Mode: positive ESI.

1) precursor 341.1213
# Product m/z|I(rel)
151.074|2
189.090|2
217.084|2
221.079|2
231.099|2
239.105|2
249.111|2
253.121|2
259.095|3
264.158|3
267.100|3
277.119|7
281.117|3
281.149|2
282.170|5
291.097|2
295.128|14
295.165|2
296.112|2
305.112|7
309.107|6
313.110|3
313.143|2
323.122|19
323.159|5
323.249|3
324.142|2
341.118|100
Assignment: Unassigned. Retention 3.3 min.

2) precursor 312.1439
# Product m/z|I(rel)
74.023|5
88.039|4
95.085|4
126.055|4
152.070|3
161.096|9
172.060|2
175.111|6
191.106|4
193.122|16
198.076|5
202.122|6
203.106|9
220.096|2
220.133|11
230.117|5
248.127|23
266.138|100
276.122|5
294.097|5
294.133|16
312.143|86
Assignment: Level 2: 3-Pyrrolidineacetic acid, 2-carboxy-4-[(1Z,3E,5R)-5-carboxy-1-methyl-1,3-hexadien-1-yl]-, (2S,3S,4S)- | C15H21NO6 | [M+H]+ | CC(=CC=CC(C)C(=O)O)C1CNC(C(=O)O)C1CC(=O)O. Retention 2.9 min.

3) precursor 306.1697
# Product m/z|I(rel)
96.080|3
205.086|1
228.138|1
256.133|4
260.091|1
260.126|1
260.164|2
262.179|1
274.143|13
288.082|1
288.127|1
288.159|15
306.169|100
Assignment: C17H24NO4+; most likely C17H23NO4 as [M+H]+. No structure assigned. Retention 3.2 min.
Ranked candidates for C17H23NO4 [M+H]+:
- COC1CC=C2CCN3CCCC4(O)COC(=O)C=C4C23C1: 0.21
- COC1CC=C2CCN3CCCC4(CO)OC(=O)C=C4C23C1: 0.06
- CCC1=CC2CC3(OC(=O)C=C13)C1CCC(C(OC)OC)N21: 0.04
- COC(=O)CCC1CC2=CC(=O)OC23CC1N1CCCCC13 (in silico): 0.03
- none of these: 0.66

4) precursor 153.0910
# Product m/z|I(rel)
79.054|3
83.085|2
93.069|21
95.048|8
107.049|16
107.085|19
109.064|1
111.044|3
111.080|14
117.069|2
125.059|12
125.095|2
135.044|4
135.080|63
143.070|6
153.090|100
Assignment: Peaks explained: 135.080 C9H11O+, 93.069 C7H9+. Composition C9H13O2+; not identified further. Retention 3.4 min.

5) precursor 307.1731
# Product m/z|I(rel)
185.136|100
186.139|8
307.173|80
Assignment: Not annotated. Retention 4.2 min.

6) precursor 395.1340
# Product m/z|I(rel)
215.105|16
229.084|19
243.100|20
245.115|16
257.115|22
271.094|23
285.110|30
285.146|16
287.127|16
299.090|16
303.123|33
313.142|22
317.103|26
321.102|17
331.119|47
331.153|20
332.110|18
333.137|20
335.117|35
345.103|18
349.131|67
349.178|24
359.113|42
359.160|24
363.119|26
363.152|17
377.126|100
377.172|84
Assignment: No confident match or formula. Retention 3.6 min.

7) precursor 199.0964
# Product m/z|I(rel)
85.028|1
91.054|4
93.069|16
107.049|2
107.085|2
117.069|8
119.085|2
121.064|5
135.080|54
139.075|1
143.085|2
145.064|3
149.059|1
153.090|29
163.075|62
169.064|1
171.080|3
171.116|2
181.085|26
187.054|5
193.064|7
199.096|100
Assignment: C10H15O4+; most likely C10H14O4 as [M+H]+. No structure assigned. Retention 3.0 min.

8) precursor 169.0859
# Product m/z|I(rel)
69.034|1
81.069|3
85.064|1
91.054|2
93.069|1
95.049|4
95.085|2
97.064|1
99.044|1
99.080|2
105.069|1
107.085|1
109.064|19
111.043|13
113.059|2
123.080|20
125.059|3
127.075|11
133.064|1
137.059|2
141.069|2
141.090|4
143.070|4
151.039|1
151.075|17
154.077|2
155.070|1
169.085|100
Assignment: Peaks explained: 151.075 C9H11O2+, 123.080 C8H11O+, 111.043 C6H7O2+, 109.064 C7H9O+. Composition C9H13O3+; not identified further. Retention 3.4 min.
Ranked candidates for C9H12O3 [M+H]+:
- 3-methyl-2-(3-oxobutyl)-2H-furan-5-one, CC(=O)CCC1OC(=O)C=C1C: 0.12
- Epoxyoxophorone, CC1(C)CC(=O)C2OC2(C)C1=O: 0.04
- 2-(3-oxobutyl)cyclopentane-1,3-dione, CC(=O)CCC1C(=O)CCC1=O: 0.03
- CC(=O)CCC1=C(C)COC1=O (in silico): 0.03
- none of these: 0.78

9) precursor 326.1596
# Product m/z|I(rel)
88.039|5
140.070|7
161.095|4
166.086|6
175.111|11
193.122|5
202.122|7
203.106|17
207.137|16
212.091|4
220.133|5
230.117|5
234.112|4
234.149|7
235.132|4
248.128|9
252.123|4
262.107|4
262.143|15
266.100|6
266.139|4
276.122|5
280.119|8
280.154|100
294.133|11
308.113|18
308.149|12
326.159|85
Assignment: C16H24NO6+; most likely C16H23NO6 as [M+H]+. No structure assigned. Retention 3.6 min.
Ranked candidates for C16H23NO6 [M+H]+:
- COC(=O)CC1C(C(C)=CC=CC(C)C(=O)O)CNC1C(=O)O (in silico): 0.09
- CC(=CC=CC(C)(C)C(=O)O)C1CNC(C(=O)O)C1CC(=O)O: 0.06
- COC(=O)C(C)C=CC=C(C)C1CNC(C(=O)O)C1CC(=O)O (in silico): 0.03
- none of these: 0.82

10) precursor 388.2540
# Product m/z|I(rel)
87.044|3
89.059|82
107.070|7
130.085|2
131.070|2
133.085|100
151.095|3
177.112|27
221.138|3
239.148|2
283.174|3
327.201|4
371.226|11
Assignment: Fragment formulas: 371.226 C16H35O9+, 177.112 C8H17O4+, 133.085 C6H13O3+, 89.059 C4H9O2+. C16H34O9, seen as [M+NH4]+; assigned to Octaethylene glycol, OCCOCCOCCOCCOCCOCCOCCOCCO. Retention 3.2 min.
Ranked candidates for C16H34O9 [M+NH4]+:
- Octaethylene glycol, OCCOCCOCCOCCOCCOCCOCCOCCO: 0.90
- none of these: 0.10

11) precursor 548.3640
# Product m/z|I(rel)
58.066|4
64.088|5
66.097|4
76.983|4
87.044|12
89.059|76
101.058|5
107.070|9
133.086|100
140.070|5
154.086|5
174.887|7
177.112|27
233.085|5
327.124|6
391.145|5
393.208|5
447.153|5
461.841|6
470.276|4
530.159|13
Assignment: Main product ions: 177.112 C8H17O4+, 154.086 C8H12NO2+, 133.086 C6H13O3+, 107.070 C4H11O3+, 89.059 C4H9O2+, 87.044 C4H7O2+. C24H54NO12+; most likely C24H50O12 as [M+NH4]+. No structure assigned. Retention 3.9 min.
Ranked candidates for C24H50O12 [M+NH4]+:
- CCOCCOCCOCCOCCOCCOCCOCCOCCOCCOCCOCCO (in silico): 0.13
- none of these: 0.87

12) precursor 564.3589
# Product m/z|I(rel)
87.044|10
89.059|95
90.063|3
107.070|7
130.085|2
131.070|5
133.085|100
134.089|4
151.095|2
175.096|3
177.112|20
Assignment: Formula C24H50O13, ion [M+NH4]+. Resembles dodecaethylene glycol (OCCOCCOCCOCCOCCOCCOCCOCCOCCOCCOCCOCCO) but not peak for peak; possibly an isomer. Retention 4.0 min.

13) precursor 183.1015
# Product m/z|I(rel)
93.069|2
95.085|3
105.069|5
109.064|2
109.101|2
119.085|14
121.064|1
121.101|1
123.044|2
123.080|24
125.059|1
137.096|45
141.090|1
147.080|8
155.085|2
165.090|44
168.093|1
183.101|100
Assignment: Assigned ions: 165.090 C10H13O2+, 137.096 C9H13O+, 123.080 C8H11O+, 119.085 C9H11+. Composition C10H15O3+; not identified further. Retention 4.1 min.

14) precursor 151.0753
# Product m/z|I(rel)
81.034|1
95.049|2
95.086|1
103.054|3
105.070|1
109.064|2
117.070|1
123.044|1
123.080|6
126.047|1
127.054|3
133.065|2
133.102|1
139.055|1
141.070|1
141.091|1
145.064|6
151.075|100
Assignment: Composition C9H11O2+; not identified further. Retention 4.1 min.

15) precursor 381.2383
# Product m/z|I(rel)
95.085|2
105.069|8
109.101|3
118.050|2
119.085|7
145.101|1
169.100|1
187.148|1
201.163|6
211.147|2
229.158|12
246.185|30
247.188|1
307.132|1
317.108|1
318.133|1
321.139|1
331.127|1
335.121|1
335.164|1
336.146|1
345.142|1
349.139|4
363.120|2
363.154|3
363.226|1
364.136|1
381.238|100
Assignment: Tentative composition C20H33N2O5+. This ion alone may not settle the call. Retention 3.2 min.

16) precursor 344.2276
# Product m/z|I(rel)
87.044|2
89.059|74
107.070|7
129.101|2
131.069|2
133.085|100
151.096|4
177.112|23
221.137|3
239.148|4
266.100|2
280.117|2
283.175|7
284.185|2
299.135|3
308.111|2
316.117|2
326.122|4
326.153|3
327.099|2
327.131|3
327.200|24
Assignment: C14H30O8, seen as [M+NH4]+; assigned to heptaethylene glycol, OCCOCCOCCOCCOCCOCCOCCO. Retention 2.9 min.
Ranked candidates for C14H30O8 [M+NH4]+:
- heptaethylene glycol, OCCOCCOCCOCCOCCOCCOCCO: 0.93
- none of these: 0.07

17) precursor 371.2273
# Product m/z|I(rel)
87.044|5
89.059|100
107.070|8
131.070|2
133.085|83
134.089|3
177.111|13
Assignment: Peaks explained: 177.111 C8H17O4+, 133.085 C6H13O3+, 107.070 C4H11O3+, 89.059 C4H9O2+. Composition C16H35O9+; not identified further. Retention 3.2 min.

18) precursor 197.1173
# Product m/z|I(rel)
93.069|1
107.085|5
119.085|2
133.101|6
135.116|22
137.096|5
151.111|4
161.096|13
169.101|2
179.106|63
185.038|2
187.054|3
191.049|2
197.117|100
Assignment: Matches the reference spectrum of Loliolide. Formula C11H16O3, ion [M+H]+, structure CC1(C)CC(O)CC2(C)OC(=O)C=C12. Retention 4.0 min.

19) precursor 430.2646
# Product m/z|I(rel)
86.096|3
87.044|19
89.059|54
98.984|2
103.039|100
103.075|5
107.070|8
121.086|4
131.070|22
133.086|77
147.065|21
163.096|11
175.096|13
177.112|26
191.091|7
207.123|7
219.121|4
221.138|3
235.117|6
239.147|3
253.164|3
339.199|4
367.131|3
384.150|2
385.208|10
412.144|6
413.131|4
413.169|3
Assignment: Fragments: 133.086 C6H13O3+, 103.039 C4H7O3+, 89.059 C4H9O2+. C18H40NO10+; most likely C18H36O10 as [M+NH4]+. No structure assigned. Retention 3.3 min.
Ranked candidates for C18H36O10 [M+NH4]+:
- CCOC(=O)COCCOCCOCCOCCOCCOCCOCCO: 0.35
- COC(=O)CCOCCOCCOCCOCCOCCOCCOCCO: 0.13
- none of these: 0.52

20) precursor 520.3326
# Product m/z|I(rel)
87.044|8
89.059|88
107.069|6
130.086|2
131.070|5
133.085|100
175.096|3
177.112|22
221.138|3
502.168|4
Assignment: [M+NH4]+, C22H46O12, C(COCCOCCOCCOCCOCCOCCOCCO)OCCOCCOCCO, undecaethylene glycol [level 2] Regioisomers cannot be ruled out by MS2. Retention 3.9 min.

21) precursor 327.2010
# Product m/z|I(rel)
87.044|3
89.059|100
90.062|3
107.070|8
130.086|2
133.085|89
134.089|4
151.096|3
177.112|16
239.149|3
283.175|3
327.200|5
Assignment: Composition C14H31O8+; not identified further. Retention 3.0 min.

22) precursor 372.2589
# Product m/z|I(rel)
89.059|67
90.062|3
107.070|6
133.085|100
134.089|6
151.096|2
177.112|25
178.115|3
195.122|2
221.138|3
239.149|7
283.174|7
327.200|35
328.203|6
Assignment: Peaks explained: 327.200 C14H31O8+, 283.174 C12H27O7+, 239.149 C10H23O6+, 177.112 C8H17O4+, 133.085 C6H13O3+, 89.059 C4H9O2+. C16H38NO8+; most likely C16H34O8 as [M+NH4]+. No structure assigned. Retention 2.9 min.
Ranked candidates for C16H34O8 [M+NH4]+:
- CCOCCOCCOCCOCCOCCOCCOCCO: 0.30
- none of these: 0.70

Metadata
Source given for the study: environmental samples
Acquired on: LTQ Orbitrap Elite
Material: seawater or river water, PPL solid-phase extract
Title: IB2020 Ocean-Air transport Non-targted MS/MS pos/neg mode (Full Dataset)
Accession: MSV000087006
